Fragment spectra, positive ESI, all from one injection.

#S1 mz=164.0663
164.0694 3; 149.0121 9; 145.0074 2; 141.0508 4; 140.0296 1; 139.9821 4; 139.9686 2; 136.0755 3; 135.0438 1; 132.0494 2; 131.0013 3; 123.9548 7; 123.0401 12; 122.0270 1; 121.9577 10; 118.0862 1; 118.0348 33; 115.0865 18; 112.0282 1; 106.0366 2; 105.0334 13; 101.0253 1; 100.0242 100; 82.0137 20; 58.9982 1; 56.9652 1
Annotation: Not annotated. RT 3.2 min.

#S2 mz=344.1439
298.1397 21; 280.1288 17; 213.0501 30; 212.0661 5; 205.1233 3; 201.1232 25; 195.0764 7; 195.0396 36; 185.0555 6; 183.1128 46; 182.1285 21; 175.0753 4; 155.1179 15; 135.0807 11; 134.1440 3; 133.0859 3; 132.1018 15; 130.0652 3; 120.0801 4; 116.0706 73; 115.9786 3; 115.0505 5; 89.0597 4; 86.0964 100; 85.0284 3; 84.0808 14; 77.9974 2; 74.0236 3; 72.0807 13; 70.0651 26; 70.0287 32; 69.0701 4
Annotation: Tentative composition C14H22N3O7+. This ion alone may not settle the call. RT 3.0 min.

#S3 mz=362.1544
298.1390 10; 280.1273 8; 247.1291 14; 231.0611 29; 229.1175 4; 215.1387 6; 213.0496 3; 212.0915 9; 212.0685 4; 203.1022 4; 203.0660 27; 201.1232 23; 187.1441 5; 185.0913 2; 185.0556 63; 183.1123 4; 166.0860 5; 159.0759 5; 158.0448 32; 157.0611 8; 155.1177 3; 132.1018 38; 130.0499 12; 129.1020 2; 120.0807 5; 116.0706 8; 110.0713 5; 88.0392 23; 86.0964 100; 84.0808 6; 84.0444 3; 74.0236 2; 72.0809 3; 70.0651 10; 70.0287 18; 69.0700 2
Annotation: Ion C14H24N3O8+, likely [M+H]+ of C14H23N3O8; structure open. RT 2.7 min.
Candidates for C14H23N3O8 [M+H]+, with the chance of each: Asp-Asp-Leu, CC(C)CC(NC(=O)C(CC(=O)O)NC(=O)C(N)CC(=O)O)C(=O)O 14% | Asp-Asp-Ile, CCC(C)C(NC(=O)C(CC(=O)O)NC(=O)C(N)CC(=O)O)C(=O)O 13% | something else 73%

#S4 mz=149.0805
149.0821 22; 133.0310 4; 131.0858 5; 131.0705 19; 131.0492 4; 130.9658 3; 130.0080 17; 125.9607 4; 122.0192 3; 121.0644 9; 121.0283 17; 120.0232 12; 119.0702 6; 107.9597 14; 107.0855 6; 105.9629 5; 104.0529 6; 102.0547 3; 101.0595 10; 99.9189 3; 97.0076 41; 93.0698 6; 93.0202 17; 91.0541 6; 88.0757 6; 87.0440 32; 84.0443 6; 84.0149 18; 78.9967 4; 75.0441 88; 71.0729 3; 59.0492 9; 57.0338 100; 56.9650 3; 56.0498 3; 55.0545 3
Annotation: Ion formula C6H13O4+; adduct and structure open. RT 2.8 min.

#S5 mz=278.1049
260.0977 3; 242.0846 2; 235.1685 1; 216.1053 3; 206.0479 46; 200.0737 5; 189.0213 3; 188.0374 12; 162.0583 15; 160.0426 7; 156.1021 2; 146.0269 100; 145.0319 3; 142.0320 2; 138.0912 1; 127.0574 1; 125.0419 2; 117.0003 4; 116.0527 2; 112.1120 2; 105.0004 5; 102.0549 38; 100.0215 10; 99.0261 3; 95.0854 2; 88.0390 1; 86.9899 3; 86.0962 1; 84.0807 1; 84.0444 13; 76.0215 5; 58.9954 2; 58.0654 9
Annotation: Ion C11H20NO5S+, likely [M+H]+ of C11H19NO5S; structure open. RT 2.8 min.

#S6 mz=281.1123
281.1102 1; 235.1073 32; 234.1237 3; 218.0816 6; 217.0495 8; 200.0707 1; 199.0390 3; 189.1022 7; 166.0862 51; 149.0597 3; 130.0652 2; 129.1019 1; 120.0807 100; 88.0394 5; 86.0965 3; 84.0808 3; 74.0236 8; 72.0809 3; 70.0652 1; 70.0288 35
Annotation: Ion formula C13H17N2O5+; adduct and structure open. Possibly formed in the source. RT 2.8 min.

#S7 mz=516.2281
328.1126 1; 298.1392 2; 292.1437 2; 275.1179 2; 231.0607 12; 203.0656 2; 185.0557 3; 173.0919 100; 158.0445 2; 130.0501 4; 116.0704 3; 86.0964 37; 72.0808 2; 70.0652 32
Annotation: Ion formula C21H34N5O10+; adduct and structure open. Class: Polypeptides. RT 2.8 min.

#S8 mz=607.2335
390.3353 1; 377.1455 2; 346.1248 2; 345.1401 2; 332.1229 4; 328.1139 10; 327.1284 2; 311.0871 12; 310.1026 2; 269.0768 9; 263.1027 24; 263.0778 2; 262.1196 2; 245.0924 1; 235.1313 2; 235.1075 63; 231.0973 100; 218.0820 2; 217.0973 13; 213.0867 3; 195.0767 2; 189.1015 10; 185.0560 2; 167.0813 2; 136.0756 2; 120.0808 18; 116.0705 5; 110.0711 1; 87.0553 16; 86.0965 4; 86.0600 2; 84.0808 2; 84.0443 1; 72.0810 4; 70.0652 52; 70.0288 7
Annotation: Ion C26H35N6O11+, likely [M+H]+ of C26H34N6O11; structure open. Class: Polypeptides. RT 2.7 min.
Candidates for C26H34N6O11 [M+H]+, with the chance of each: NC(=O)CC(NC(=O)C(Cc1ccccc1)NC(=O)C(N)CC(=O)O)C(=O)N1CCCC1C(=O)NC(CC(=O)O)C(=O)O (in silico) 22% | something else 78%

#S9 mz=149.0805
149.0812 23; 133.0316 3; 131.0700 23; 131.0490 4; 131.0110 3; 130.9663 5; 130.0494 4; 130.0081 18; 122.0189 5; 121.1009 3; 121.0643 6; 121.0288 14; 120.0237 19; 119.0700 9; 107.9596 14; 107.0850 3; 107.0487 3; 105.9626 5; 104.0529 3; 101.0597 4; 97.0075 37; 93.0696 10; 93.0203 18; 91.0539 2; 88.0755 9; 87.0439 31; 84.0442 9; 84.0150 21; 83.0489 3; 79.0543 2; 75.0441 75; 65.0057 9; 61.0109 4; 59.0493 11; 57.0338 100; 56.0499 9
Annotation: Ion formula C6H13O4+; adduct and structure open. RT 2.7 min.

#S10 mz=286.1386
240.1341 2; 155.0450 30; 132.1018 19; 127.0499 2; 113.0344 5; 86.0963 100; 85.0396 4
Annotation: Ion C12H20N3O5+, likely [M+H]+ of C12H19N3O5; structure open. Class: Carboxylic acids and derivatives. RT 2.9 min.
Candidates for C12H19N3O5 [M+H]+, with the chance of each: CC(C)CC(NC(=O)CCC1NC(=O)NC1=O)C(=O)O 26% | something else 74%

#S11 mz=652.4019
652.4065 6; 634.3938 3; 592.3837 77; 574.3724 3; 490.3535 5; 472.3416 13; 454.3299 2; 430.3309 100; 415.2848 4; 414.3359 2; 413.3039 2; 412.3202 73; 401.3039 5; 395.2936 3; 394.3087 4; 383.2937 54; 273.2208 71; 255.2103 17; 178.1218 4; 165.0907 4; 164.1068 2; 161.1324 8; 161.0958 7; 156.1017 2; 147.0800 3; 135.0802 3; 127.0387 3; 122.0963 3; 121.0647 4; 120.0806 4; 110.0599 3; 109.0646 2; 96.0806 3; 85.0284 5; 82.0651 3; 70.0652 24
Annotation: Ion C35H58NO10+, likely [M+H]+ of C35H57NO10; structure open. Class: Steroids and steroid derivatives. RT 3.4 min.
Candidates for C35H57NO10 [M+H]+, with the chance of each: CC(=O)OC1CC(CO)CNC12OC1CC3C4CCC5CC(OC6OC(CO)C(O)C(O)C6O)CCC5(C)C4CCC3(C)C1C2C (in silico) 11% | something else 89%

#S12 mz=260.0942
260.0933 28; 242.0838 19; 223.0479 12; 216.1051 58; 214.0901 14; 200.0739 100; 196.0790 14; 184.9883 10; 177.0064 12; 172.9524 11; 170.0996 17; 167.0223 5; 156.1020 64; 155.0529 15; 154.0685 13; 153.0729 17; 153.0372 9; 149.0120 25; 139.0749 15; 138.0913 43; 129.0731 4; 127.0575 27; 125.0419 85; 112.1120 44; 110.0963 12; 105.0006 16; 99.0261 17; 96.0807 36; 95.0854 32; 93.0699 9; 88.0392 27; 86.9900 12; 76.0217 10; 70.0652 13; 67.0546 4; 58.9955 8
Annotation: Ion formula C11H18NO4S+; adduct and structure open. RT 3.2 min.

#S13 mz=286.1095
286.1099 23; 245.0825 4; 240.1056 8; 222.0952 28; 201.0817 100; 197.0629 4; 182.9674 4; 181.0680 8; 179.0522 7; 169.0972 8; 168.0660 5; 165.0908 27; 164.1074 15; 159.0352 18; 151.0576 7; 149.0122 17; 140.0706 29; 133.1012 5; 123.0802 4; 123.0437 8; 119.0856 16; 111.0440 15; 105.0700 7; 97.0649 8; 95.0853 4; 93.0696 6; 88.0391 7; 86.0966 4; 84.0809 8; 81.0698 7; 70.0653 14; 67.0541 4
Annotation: Ion C13H20NO4S+, likely [M+H]+ of C13H19NO4S; structure open. RT 3.5 min.

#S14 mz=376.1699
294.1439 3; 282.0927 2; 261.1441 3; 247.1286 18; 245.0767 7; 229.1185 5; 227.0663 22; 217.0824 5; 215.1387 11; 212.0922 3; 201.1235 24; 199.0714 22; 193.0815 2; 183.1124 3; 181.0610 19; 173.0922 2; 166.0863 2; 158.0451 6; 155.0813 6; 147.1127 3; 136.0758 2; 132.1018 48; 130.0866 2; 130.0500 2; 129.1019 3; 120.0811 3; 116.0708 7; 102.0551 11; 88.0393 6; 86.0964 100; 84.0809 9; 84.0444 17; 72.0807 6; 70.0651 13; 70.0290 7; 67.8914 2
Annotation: Ion C15H26N3O8+, likely [M+H]+ of C15H25N3O8; structure open. RT 2.8 min.
Candidates for C15H25N3O8 [M+H]+, with the chance of each: Glu-Asp-Ile, CCC(C)C(NC(=O)C(CC(=O)O)NC(=O)C(N)CCC(=O)O)C(=O)O 6% | Glu-Asp-Leu, CC(C)CC(NC(=O)C(CC(=O)O)NC(=O)C(N)CCC(=O)O)C(=O)O 4% | something else 90%

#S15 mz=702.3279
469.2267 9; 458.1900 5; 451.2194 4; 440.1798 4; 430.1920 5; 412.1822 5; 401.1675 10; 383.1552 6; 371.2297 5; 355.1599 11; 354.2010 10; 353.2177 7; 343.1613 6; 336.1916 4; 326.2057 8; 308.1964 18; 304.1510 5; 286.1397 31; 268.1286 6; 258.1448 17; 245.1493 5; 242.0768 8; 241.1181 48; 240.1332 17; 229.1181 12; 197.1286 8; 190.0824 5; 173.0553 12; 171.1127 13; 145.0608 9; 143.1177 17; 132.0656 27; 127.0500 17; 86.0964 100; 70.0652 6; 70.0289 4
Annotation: Ion C29H48N7O13+, likely [M+H]+ of C29H47N7O13; structure open. Class: Carboxylic acids and derivatives. RT 3.2 min.

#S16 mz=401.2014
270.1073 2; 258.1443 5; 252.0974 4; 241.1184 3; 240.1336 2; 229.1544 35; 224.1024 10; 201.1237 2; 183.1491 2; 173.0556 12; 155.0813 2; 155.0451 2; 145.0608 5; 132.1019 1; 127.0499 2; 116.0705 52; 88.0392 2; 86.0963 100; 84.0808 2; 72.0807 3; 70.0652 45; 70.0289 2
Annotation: Ion C17H29N4O7+, likely [M+H]+ of C17H28N4O7; structure open. RT 2.9 min.

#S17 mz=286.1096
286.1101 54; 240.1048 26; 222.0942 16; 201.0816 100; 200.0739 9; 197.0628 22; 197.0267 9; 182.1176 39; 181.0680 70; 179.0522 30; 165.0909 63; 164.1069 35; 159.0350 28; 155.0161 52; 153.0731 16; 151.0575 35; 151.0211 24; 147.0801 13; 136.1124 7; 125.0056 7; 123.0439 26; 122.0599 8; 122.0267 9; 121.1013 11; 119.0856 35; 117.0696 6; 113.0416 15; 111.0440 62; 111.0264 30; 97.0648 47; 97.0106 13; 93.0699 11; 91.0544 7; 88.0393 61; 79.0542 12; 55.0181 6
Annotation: Ion formula C13H20NO4S+; adduct and structure open. Class: Carboxylic acids and derivatives. RT 3.1 min.

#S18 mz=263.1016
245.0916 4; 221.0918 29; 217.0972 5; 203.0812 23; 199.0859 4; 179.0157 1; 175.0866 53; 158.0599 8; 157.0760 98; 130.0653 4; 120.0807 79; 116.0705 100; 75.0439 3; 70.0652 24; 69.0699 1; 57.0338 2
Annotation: Ion formula C13H15N2O4+; adduct and structure open. RT 3.1 min.

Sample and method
Organism: Ursus arctos
Acquired on: Q Exactive
Preparation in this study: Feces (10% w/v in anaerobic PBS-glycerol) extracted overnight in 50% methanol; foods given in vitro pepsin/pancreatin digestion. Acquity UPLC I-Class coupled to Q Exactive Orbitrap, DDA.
Extract: 50% methanol
Method: LC-MS/MS, Q Exactive, DDA
Material: feces
Study: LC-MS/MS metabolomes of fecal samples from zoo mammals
